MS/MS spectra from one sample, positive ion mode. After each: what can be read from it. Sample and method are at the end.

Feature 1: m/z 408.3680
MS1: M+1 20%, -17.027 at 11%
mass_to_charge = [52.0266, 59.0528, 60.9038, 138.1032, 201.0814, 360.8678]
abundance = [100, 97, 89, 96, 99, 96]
No confident match or formula. Elutes at 127 s. CE 50.

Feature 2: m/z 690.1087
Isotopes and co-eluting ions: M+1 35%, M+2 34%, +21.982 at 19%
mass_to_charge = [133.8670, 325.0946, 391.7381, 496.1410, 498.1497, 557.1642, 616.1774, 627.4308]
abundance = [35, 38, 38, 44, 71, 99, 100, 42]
Unassigned. Elutes at 128 s. CE 50.

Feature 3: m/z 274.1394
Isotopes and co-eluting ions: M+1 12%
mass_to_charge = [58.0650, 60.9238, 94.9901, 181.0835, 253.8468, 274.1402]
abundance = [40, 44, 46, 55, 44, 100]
No annotation. Elutes at 130 s. CE 50.

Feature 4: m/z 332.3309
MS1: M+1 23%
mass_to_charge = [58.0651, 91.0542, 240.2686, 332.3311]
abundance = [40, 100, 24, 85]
Benzyl-dimethyl-tetradecylammonium, CCCCCCCCCCCCCC[N+](C)(C)Cc1ccccc1 or a close isomer (C23H42N, [M]+). Likely class: Benzene and substituted derivatives. Elutes at 131 s. CE 50.
Annotated peaks: 58.0651: C3H8N+; 91.0542: C7H7+; 240.2686: C16H34N+ (loss of C7H8); 332.3311: precursor
Chance of each structure for C23H42N [M]+: Benzyl-dimethyl-tetradecylammonium, CCCCCCCCCCCCCC[N+](C)(C)Cc1ccccc1, p=97%; none of these, p=3%

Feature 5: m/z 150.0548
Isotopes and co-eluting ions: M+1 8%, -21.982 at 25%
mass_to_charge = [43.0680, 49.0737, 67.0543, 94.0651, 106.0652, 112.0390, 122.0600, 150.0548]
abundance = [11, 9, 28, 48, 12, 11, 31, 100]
The ion is C8H8NO2+. Elutes at 128 s. CE 50.
Annotated peaks: 67.0543: C5H7+ (loss of C3HNO2); 94.0651: C6H8N+ (loss of C2O2); 106.0652: C7H8N+ (loss of CO2); 112.0390: C5H6NO2+ (loss of C3H2); 122.0600: C7H8NO+ (loss of CO); 150.0548: precursor

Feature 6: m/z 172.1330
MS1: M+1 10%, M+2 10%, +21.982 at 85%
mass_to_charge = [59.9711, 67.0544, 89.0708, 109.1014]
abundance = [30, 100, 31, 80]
The ion is C9H18NO2+. Elutes at 126 s. CE 50.
Annotated peaks: 67.0544: C5H7+; 109.1014: C8H13+ (loss of CH5NO2)

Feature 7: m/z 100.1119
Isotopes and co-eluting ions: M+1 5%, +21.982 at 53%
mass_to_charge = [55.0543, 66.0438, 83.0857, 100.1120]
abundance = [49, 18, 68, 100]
The ion is C6H14N+. Elutes at 128 s. CE 50.
Annotated peaks: 55.0543: C4H7+ (loss of C2H7N); 83.0857: C6H11+ (loss of NH3); 100.1120: precursor

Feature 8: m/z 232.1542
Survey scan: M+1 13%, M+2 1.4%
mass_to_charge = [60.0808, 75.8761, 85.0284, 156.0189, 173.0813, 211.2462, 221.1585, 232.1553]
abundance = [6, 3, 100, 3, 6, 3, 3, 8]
acylcarnitine; CAR 4:0; C11H21NO4; [M+H]+. Elutes at 132 s. CE 50.
Annotated peaks: 60.0808: C3H10N+; 85.0284: C4H5O2+; 173.0813: C8H13O4+ (loss of C3H9N); 232.1553: precursor

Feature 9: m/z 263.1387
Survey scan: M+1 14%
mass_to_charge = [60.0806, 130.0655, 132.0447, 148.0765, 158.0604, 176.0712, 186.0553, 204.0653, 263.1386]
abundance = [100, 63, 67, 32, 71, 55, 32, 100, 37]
The ion is C14H19N2O3+. Elutes at 131 s. CE 50.
Annotated peaks: 60.0806: C3H10N+; 130.0655: C9H8N+; 132.0447: C8H6NO+; 148.0765: C9H10NO+; 158.0604: C10H8NO+; 176.0712: C10H10NO2+ (loss of C4H9NO); 186.0553: C11H8NO2+ (loss of C3H11NO); 204.0653: C11H10NO3+ (loss of C3H9N); 263.1386: precursor
Chance of each structure for C14H18N2O3 [M]+: C[N+](C)(C)C(Cc1c[nH]c2ccc(O)cc12)C(=O)[O-], p=30%; none of these, p=70%

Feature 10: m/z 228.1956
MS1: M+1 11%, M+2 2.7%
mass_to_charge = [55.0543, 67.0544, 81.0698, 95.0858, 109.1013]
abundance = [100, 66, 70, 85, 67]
The ion is C13H26NO2+. Elutes at 132 s. CE 50.
Annotated peaks: 55.0543: C4H7+; 67.0544: C5H7+; 81.0698: C6H9+; 95.0858: C7H11+; 109.1013: C8H13+

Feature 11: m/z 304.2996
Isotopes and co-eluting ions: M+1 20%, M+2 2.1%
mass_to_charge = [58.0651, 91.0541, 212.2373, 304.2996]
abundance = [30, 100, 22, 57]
The ion is C21H38N+. Likely class: Benzene and substituted derivatives. Elutes at 129 s. CE 50.
Annotated peaks: 58.0651: C3H8N+; 91.0541: C7H7+; 212.2373: C14H30N+ (loss of C7H8); 304.2996: precursor

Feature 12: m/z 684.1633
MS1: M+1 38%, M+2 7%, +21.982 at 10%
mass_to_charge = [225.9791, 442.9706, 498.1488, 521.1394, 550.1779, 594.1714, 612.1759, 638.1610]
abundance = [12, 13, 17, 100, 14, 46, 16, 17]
Unknown. Elutes at 129 s. CE 50.

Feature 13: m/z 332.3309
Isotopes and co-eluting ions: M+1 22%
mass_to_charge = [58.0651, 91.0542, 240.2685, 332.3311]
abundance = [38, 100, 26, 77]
Benzyl-dimethyl-tetradecylammonium, CCCCCCCCCCCCCC[N+](C)(C)Cc1ccccc1 or a close isomer (C23H42N, [M]+). Likely class: Benzene and substituted derivatives. Elutes at 127 s. CE 50.
Annotated peaks: 58.0651: C3H8N+; 91.0542: C7H7+; 240.2685: C16H34N+ (loss of C7H8); 332.3311: precursor
Chance of each structure for C23H42N [M]+: Benzyl-dimethyl-tetradecylammonium, CCCCCCCCCCCCCC[N+](C)(C)Cc1ccccc1, p=97%; none of these, p=3%

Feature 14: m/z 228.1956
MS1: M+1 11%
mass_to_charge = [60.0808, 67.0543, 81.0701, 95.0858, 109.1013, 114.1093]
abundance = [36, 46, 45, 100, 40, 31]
The ion is C13H26NO2+. Elutes at 127 s. CE 50.
Annotated peaks: 67.0543: C5H7+; 81.0701: C6H9+; 95.0858: C7H11+; 109.1013: C8H13+

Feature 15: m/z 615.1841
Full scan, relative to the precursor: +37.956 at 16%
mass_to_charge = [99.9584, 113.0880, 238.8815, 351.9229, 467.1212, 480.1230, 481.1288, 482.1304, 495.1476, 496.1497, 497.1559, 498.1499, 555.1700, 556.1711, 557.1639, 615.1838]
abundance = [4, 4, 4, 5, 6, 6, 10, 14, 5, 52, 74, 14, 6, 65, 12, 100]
Unassigned. Elutes at 129 s. CE 50.

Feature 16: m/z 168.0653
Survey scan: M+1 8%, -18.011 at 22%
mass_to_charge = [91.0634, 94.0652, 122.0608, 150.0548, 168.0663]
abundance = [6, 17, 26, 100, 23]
Ion C8H10NO3+, likely [M+H]+ of C8H9NO3; structure open. Likely class: Pyridines and derivatives. Elutes at 130 s. CE 50.
Annotated peaks: 94.0652: C6H8N+ (loss of C2H2O3); 122.0608: C7H8NO+ (loss of CH2O2); 150.0548: C8H8NO2+ (loss of H2O); 168.0663: precursor
Chance of each structure for C8H9NO3 [M+H]+: Pyridoxal, Cc1ncc(CO)c(C=O)c1O, p=15%; none of these, p=85%

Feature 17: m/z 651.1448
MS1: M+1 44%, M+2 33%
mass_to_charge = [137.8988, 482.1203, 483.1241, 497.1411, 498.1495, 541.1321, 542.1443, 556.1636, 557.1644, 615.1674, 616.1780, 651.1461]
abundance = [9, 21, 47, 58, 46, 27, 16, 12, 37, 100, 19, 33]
No annotation. Elutes at 128 s. CE 50.

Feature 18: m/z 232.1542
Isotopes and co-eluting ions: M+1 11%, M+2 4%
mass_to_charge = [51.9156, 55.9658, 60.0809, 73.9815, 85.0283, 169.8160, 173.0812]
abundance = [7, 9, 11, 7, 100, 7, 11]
acylcarnitine; CAR 4:0; C11H21NO4; [M+H]+. The spectrum gives chain length, not branching or attachment site. Elutes at 127 s. CE 50.
Annotated peaks: 60.0809: C3H10N+; 85.0283: C4H5O2+; 173.0812: C8H13O4+ (loss of C3H9N)

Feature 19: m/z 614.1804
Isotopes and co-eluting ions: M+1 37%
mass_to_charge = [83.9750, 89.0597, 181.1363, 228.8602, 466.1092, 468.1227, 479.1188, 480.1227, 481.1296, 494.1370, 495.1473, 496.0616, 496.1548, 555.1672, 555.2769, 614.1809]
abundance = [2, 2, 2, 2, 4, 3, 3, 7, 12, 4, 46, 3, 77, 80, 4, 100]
No confident match or formula. Elutes at 131 s. CE 50.

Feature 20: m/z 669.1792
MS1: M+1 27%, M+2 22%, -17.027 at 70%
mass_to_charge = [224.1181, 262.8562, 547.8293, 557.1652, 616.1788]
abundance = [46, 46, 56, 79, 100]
Unassigned. Elutes at 129 s. CE 50.

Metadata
Species: Homo sapiens (uninfected)
MS platform: Thermo Orbitrap Exploris 240
Time: 8 h
Material: red blood cells
Treatment: vehicle (DMSO)
Health: uninfected
Run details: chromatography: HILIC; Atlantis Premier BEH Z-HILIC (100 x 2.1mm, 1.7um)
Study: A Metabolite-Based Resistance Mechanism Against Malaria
